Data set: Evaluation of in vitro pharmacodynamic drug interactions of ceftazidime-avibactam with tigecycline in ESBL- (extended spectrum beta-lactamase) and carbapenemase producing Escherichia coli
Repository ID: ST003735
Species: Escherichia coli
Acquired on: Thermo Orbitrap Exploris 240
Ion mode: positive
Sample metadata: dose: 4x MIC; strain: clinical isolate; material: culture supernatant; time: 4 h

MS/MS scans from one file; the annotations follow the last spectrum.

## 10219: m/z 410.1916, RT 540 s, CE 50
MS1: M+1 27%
70.028 <235> "C3H4NO+"
71.993 <143>
86.096 <999> "C5H12N+"
95.060 <495> "C5H7N2+"
119.050 <169> "C8H7O+"
122.071 <260> "C6H8N3+"
136.076 <983> "C8H10NO+"
182.082 <224> "C9H12NO3+"
185.824 <140>
297.109 <273>
318.042 <171>
## 10289: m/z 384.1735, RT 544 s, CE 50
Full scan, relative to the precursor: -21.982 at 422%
70.065 <822> "C4H8N+"
98.104 <139>
227.063 <322> "C7H12N2NaO5+"
271.089 <999> "C9H16N2NaO6+"
324.843 <150>
340.146 <206>
384.173 <387> "C15H27N3NaO7+ precursor"
## 11123: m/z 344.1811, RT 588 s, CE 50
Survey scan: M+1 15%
70.065 <999> "C4H8N+"
84.081 <164> "C5H10N+"
86.096 <59> "C5H12N+"
101.023 <67> "C4H5O3+"
108.921 <37>
147.113 <62> "C6H15N2O2+"
170.081 <69> "C8H12NO3+"
187.175 <38>
221.940 <39>
244.165 <127> "C11H22N3O3+"
320.907 <37>
## 11362: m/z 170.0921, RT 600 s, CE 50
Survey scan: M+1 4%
56.049 <37>
68.049 <37> "C4H6N+"
83.060 <140> "C4H7N2+ loss of C3H5NO2"
96.068 <92>
97.076 <70> "C5H9N2+ loss of C2H3NO2"
109.076 <169> "C6H9N2+ loss of CH3NO2"
124.087 <999> "C6H10N3+ loss of CH2O2"
170.092 <57> "C7H12N3O2+ precursor"
## 11538: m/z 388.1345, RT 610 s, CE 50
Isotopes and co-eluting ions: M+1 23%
70.065 <417> "C4H8N+"
84.044 <999> "C4H6NO+"
102.055 <302> "C4H8NO2+"
130.051 <211> "C5H8NO3+"
148.060 <199> "C5H10NO4+"
195.076 <125> "C9H11N2O3+"
## 11615: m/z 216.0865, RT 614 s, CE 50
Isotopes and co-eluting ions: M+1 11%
58.979 <79>
70.065 <999> "C4H8N+"
71.068 <343>
82.065 <905> "C5H8N+"
84.081 <177> "C5H10N+"
85.040 <173>
115.051 <135>
124.076 <383> "C7H10NO+ loss of C2H4O4"
128.070 <892> "C6H10NO2+ loss of C3H4O3"
170.081 <95> "C8H12NO3+ loss of CH2O2"
171.113 <90>
199.108 <304>
## 12031: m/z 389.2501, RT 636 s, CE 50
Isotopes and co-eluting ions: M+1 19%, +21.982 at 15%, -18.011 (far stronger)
56.050 <160> "C3H6N+"
60.056 <168>
70.065 <999> "C4H8N+"
74.060 <437> "C3H8NO+"
76.941 <151>
84.081 <341> "C5H10N+"
86.096 <372> "C5H12N+"
115.086 <190> "C5H11N2O+"
116.071 <199> "C5H10NO2+"
158.093 <166> "C6H12N3O2+"
175.119 <166> "C6H15N4O2+"
222.818 <135>
276.166 <589> "C10H22N5O4+"
284.083 <170>
389.250 <402> "C16H33N6O5+ precursor"
## 13486: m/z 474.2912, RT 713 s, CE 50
70.065 <138> "C4H8N+"
72.081 <185> "C4H10N+"
84.081 <999> "C5H10N+"
129.102 <492> "C6H13N2O+"
311.045 <119>
326.286 <125>
## 13661: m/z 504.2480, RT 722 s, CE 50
70.065 <999> "C4H8N+"
74.060 <110> "C3H8NO+"
81.991 <75> "C3NO2+"
84.081 <597> "C5H10N+"
86.096 <168> "C5H12N+"
129.102 <388> "C6H13N2O+"
175.119 <190> "C6H15N4O2+"
247.112 <271> "C18H15O+"
## 14037: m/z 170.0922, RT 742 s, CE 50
95.060 <156> "C5H7N2+ loss of C2H5NO2"
96.068 <999>
109.076 <392> "C6H9N2+ loss of CH3NO2"
126.103 <137> "C6H12N3+ loss of CO2"
170.093 <301> "C7H12N3O2+ precursor"
## 14254: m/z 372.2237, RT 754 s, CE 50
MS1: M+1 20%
70.065 <999> "C4H8N+"
84.081 <212> "C5H10N+"
101.071 <33>
127.086 <108> "C6H11N2O+"
129.102 <101> "C6H13N2O+"
130.086 <81> "C6H12NO2+"
147.113 <108> "C6H15N2O2+"
155.081 <37> "C7H11N2O2+"
226.154 <50> "C11H20N3O2+"
244.165 <184> "C11H22N3O3+"
301.186 <105> "C13H25N4O4+ loss of C3H5NO"
372.224 <105> "C16H30N5O5+ precursor"
## 14949: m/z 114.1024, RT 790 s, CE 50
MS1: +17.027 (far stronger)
44.049 <60> "C2H6N+ loss of C3H6N2"
55.029 <49> "C2H3N2+ loss of C3H9N"
55.054 <21> "C4H7+ loss of CH5N3"
68.049 <26> "C4H6N+ loss of CH6N2"
72.081 <366> "C4H10N+ loss of CH2N2"
80.058 <17>
85.102 <19>
97.076 <234> "C5H9N2+ loss of NH3"
108.029 <20>
114.102 <999> "C5H12N3+ precursor"
## 15124: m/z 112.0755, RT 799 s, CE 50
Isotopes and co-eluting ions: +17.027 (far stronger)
41.039 <61> "C3H5+ loss of C3H5NO"
55.054 <46> "C4H7+ loss of C2H3NO"
56.049 <340> "C3H6N+ loss of C3H4O"
67.054 <440> "C5H7+ loss of CH3NO"
70.065 <104> "C4H8N+ loss of C2H2O"
84.044 <220> "C4H6NO+ loss of C2H4"
84.081 <740> "C5H10N+ loss of CO"
94.065 <103> "C6H8N+ loss of H2O"
95.049 <167> "C6H7O+ loss of NH3"
95.060 <184>
95.068 <50>
112.076 <999> "C6H10NO+ precursor"
## 15142: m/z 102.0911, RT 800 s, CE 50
41.039 <72> "C3H5+ loss of C2H7NO"
43.018 <108> "C2H3O+ loss of C3H9N"
56.049 <999> "C3H6N+ loss of C2H6O"
57.070 <207> "C4H9+ loss of CH3NO"
67.054 <308> "C5H7+ loss of H2O + NH3"
84.044 <61>
84.081 <127> "C5H10N+ loss of H2O"
85.065 <329> "C5H9O+ loss of NH3"
85.084 <259>
86.096 <55>
## 15164: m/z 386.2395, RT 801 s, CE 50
70.065 <205> "C4H8N+"
84.081 <999> "C5H10N+"
110.071 <106> "C5H8N3+"
129.102 <463> "C6H13N2O+"
130.087 <118> "C6H12NO2+"
180.971 <92>
219.933 <94>
240.133 <143> "C11H18N3O3+"
## 15408: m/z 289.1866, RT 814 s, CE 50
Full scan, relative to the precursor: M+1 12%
64.082 <68>
70.065 <122> "C4H8N+"
84.081 <999> "C5H10N+"
115.087 <210> "C5H11N2O+"
129.102 <203> "C6H13N2O+"
130.086 <298> "C6H12NO2+"
147.113 <131> "C6H15N2O2+"
218.150 <87> "C9H20N3O3+ loss of C3H5NO"
## 16099: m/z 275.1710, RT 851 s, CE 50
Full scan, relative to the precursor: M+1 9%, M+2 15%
70.065 <40> "C4H8N+"
82.065 <31>
84.081 <999> "C5H10N+"
129.102 <391> "C6H13N2O+"
130.086 <41> "C6H12NO2+"
## 16122: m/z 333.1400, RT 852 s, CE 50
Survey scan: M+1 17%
58.065 <195> "C3H8N+"
60.056 <197>
70.065 <917> "C4H8N+"
72.081 <173> "C4H10N+"
84.081 <435> "C5H10N+"
91.054 <440> "C7H7+"
91.113 <86>
92.058 <216>
98.096 <999> "C6H12N+"
114.102 <171> "C5H12N3+"
129.102 <130> "C6H13N2O+"
175.119 <127> "C6H15N4O2+"
284.975 <94>
## 16349: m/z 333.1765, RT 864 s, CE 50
58.065 <405> "C3H8N+"
70.065 <383> "C4H8N+"
84.044 <272> "C4H6NO+"
84.081 <999> "C5H10N+"
91.054 <579> "C7H7+"
92.058 <263>
102.055 <352> "C4H8NO2+"
129.102 <407> "C6H13N2O+"
130.086 <380> "C6H12NO2+"
139.173 <126>
140.144 <278> "C9H18N+"
141.066 <212> "C6H9N2O2+"
147.113 <249> "C6H15N2O2+"
159.076 <167> "C6H11N2O3+"
160.084 <117>
258.145 <175> "C11H20N3O4+ loss of C2H5NO2"
## 16538: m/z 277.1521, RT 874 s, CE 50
56.049 <45> "C3H6N+"
84.081 <999> "C5H10N+"
85.084 <726>
129.102 <33>
130.105 <37>
260.132 <41>
## 16736: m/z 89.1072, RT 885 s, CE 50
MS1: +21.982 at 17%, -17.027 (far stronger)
48.998 <199>
61.011 <234>
63.080 <196>
72.081 <999> "C4H10N+ loss of NH3"
## 17128: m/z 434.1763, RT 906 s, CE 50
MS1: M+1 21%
58.065 <411> "C3H8N+"
70.065 <177> "C4H8N+"
84.081 <999> "C5H10N+"
110.097 <400> "C7H12N+"
127.122 <175> "C7H15N2+"
## 20704: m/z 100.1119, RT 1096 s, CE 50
44.013 <236>
44.049 <118> "C2H6N+ loss of C4H8"
46.029 <128>
48.961 <116>
55.054 <317> "C4H7+ loss of C2H7N"
56.049 <999> "C3H6N+ loss of C3H8"
72.081 <164> "C4H10N+ loss of C2H4"
82.065 <253>
100.112 <366> "C6H14N+ precursor"

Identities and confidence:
10219 (410.1916): Likely formula C19H27N3O7 ([M+H]+, ion C19H28N3O7+). Class: Polypeptides.
10289 (384.1735): Likely formula C15H27N3O7 ([M+Na]+, ion C15H27N3NaO7+). Confidence 0.91.
11123 (344.1811): Likely formula C15H25N3O6 ([M+H]+, ion C15H26N3O6+). Confidence 0.99.
Chance of each structure for C15H25N3O6 [M+H]+: NCCCCC(NC(=O)C1CCCN1C(=O)CCC(=O)O)C(=O)O (in silico): 13% | not listed: 87%
11362 (170.0921): [M+H]+ of 1-Methyl-L-histidine (C7H11N3O2); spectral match. Cn1cnc(CC(N)C(=O)O)c1 Could also be alpha-Methylhistidine (CC(N)(Cc1c[nH]cn1)C(=O)O). Compound class: Organic acids and derivatives / Carboxylic acids and derivatives.
11538 (388.1345): Best ion formula, uncertain: C15H22N3O9+.
Chance of each structure: H-Glu-Glu-Glu-OH, NC(CCC(=O)O)C(=O)NC(CCC(=O)O)C(=O)NC(CCC(=O)O)C(=O)O as [M+H-H2O]+: 30% | O=C(O)CCC(NC(=O)C(CCC(=O)O)NC(=O)C1CCC(=O)N1)C(=O)O as [M+H]+ (in silico): 6% | not listed: 64%
11615 (216.0865): Likely formula C9H13NO5 ([M+H]+, ion C9H14NO5+). Class: Carboxylic acids and derivatives.
Chance of each structure for C9H13NO5 [M+H]+: CC(=O)NC1(C(=O)O)CCC(C(=O)O)C1 (in silico): 5% | CC(=O)N1C(C(=O)O)CCCC1C(=O)O (in silico): 5% | not listed: 90%
12031 (389.2501): Likely formula C16H32N6O5 ([M+H]+, ion C16H33N6O5+). Class: Polypeptides. Confidence 0.96.
13486 (474.2912): Likely formula C21H39N5O7 ([M+H]+, ion C21H40N5O7+). Confidence 0.96.
13661 (504.2480): The ion is C21H38N5O7S+. Class: Polypeptides. Confidence 0.98.
14037 (170.0922): Likely formula C7H11N3O2 ([M+H]+, ion C7H12N3O2+). Confidence 0.97.
Chance of each structure for C7H11N3O2 [M+H]+: 1-Methyl-L-histidine, Cn1cnc(CC(N)C(=O)O)c1: 14% | Ipronidazole, CC(C)c1ncc([N+](=O)[O-])n1C: 14% | 3-methylhistidine, Cn1cncc1CC(N)C(=O)O: 4% | not listed: 68%
14254 (372.2237): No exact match. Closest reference: alanylprolyllysine, CC(N)C(=O)N1CCCC1C(=O)NC(CCCCN)C(=O)O ([M+H]+ 315.2027), shifted by +57.0215 (+C2H3NO). 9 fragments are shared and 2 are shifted. That gives C16H29N5O5 ([M+H]+). The formula is firmer than the structure.
14949 (114.1024): The ion is C5H12N3+. Confidence 1.00.
15124 (112.0755): The ion is C6H10NO+.
15142 (102.0911): The ion is C5H12NO+. Confidence 1.00.
15164 (386.2395): Likely formula C17H31N5O5 ([M+H]+, ion C17H32N5O5+). Confidence 0.92.
15408 (289.1866): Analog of alanylprolyllysine (CC(N)C(=O)N1CCCC1C(=O)NC(CCCCN)C(=O)O); mass difference -26.0157, -C2H2. (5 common, 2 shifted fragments) Ion C12H25N4O4+, neutral C12H24N4O4. The formula is firmer than the structure.
16099 (275.1710): The ion is C11H23N4O4+. Class: Carboxylic acids and derivatives.
16122 (333.1400): Ion C12H21N4O7+; neutral C12H20N4O7, RDBE 5; structure open.
16349 (333.1765): Likely formula C13H24N4O6 ([M+H]+, ion C13H25N4O6+). Class: Polypeptides. Confidence 0.98.
16538 (277.1521): The ion is C13H22N2NaO3+. Another ion of the same compound would help confirm this. Confidence 0.97.
16736 (89.1072): Likely formula C4H12N2 ([M+H]+, ion C4H13N2+). Class: Organonitrogen compounds. Confidence 0.91.
Chance of each structure for C4H12N2 [M+H]+: Putrescine, NCCCCN: 37% | not listed: 63%
17128 (434.1763): Ion C17H28N3O10+; neutral C17H27N3O10, RDBE 6; structure open.
20704 (100.1119): Likely formula C6H13N ([M+H]+, ion C6H14N+).
Chance of each structure for C6H13N [M+H]+: Cyclohexylamine, NC1CCCCC1: 20% | 4-Methylpiperidine, CC1CCNCC1: 8% | Hexamethyleneimine, C1CCCNCC1: 3% | not listed: 69%
